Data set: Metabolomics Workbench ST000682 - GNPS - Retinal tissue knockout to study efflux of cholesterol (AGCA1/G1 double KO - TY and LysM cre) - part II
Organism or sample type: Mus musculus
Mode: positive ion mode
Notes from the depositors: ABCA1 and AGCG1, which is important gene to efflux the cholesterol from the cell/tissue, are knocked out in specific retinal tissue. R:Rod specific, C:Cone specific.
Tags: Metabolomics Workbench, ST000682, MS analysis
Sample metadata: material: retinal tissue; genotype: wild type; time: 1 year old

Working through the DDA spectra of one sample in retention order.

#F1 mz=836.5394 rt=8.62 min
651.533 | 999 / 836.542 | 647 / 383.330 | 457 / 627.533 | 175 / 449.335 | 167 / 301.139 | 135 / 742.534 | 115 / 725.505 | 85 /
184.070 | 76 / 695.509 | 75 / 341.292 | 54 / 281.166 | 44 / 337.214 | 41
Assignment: PS 40:6, C46H78NO10P, [M+H]+; phosphatidylserine by its class-specific fragments.
Annotated peaks: m/z 836.542 C46H79NO10P+ (precursor); m/z 627.533 C41H71O4+; m/z 383.330 C27H43O+; m/z 337.214 C16H34O5P+

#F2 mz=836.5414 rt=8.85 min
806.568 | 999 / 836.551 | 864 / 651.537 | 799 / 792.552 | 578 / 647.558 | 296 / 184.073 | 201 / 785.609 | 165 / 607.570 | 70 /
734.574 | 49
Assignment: [M+H]+ of PS 40:6, C46H78NO10P (rule-based lipid annotation). Sum composition; the individual chains are not resolved.
Annotated peaks: m/z 836.551 C46H79NO10P+ (precursor); m/z 792.552 C45H79NO8P+ loss of CO2; m/z 647.558 C41H75O5+

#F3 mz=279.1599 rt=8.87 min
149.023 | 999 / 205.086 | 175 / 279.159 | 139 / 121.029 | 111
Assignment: C16H23O4+; most likely C16H22O4 as [M+H]+. No structure assigned. Confidence 0.95.
Candidates for C16H22O4 [M+H]+, with the chance of each: Octyl hydrogen phthalate, CCCCCCCCOC(=O)c1ccccc1C(=O)O 0.30; Dibutyl phthalate, CCCCOC(=O)c1ccccc1C(=O)OCCCC 0.17; Diisobutyl phthalate, CC(C)COC(=O)c1ccccc1C(=O)OCC(C)C 0.04; MEHP, CCCCC(CC)COC(=O)c1ccccc1C(=O)O 0.03; something else 0.46
Annotated peaks: m/z 279.159 C16H23O4+ (precursor); m/z 205.086 C12H13O3+ loss of C4H10O; m/z 149.023 C8H5O3+; m/z 121.029 C7H5O2+

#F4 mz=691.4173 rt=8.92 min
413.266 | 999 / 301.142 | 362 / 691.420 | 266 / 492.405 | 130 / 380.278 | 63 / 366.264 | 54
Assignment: Ion formula C40H60NaO8+; adduct and structure open. Confidence 0.97.
Annotated peaks: m/z 691.420 C40H60NaO8+ (precursor); m/z 413.266 C24H38NaO4+; m/z 301.142 C16H22NaO4+

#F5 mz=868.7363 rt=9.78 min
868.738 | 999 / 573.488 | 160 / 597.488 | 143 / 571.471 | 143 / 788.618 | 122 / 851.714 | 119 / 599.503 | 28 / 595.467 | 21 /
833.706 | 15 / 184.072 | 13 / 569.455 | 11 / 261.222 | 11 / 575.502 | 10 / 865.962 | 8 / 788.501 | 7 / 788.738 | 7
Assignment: Lipid: TG 52:6 (C55H94O6, [M+NH4]+).
Annotated peaks: m/z 868.738 C55H98NO6+ (precursor); m/z 851.714 C55H95O6+ loss of NH3; m/z 833.706 C55H93O5+ loss of H2O + NH3; m/z 599.503 C39H67O4+; m/z 597.488 C39H65O4+; m/z 575.502 C37H67O4+; m/z 573.488 C37H65O4+; m/z 571.471 C37H63O4+; m/z 569.455 C37H61O4+; m/z 261.222 C18H29O+

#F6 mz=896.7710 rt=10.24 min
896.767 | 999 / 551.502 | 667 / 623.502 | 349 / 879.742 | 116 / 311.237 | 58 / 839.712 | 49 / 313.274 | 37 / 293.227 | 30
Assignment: Level 3: TG 54:6 | C57H98O6 | [M+NH4]+.
Annotated peaks: m/z 896.767 C57H102NO6+ (precursor); m/z 879.742 C57H99O6+ loss of NH3; m/z 839.712 C54H95O6+ loss of C3H7N; m/z 623.502 C41H67O4+; m/z 551.502 C35H67O4+; m/z 313.274 C19H37O3+; m/z 311.237 C22H31O+; m/z 293.227 C22H29+

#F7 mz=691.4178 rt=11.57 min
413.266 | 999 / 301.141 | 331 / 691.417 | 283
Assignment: Ion formula C40H60NaO8+; adduct and structure open. Confidence 0.91.
Annotated peaks: m/z 691.417 C40H60NaO8+ (precursor); m/z 413.266 C24H38NaO4+; m/z 301.141 C16H22NaO4+
